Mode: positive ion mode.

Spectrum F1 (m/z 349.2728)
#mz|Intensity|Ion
123.080|271|C8H11O+
136.863|70|
179.143|146|C12H19O+
349.273|1000|precursor
Which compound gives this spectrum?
The ion is C22H37O3+. Estimated probability 0.91. Retention time: 7.0 min.
Ranked candidates for C22H36O3 [M+H]+: 12,15-Epoxy-13,14-dimethyleicosa-10,12,14-trienoic acid, CCCCCc1oc(C=CCCCCCCCCC(=O)O)c(C)c1C (0.23); COC(CC1(C)C(C)C(C2CC2C)CC2(C)C(C)=CC(=O)CC21)OC (0.08); C=CC(C)(CCC=C(C)C)CC(=O)OOC(C)(C=C)CCC=C(C)C (0.07); something else (0.62)

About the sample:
Species: Mus musculus
Mass spectrometer: Q Exactive
Study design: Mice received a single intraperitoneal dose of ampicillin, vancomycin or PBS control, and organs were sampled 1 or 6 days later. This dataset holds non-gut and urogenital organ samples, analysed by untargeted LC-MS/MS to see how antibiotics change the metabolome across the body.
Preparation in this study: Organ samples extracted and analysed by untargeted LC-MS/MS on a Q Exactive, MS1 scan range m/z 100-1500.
Sex: female
Material: lung
Project: ABX 3D Mouse Plates 22-28
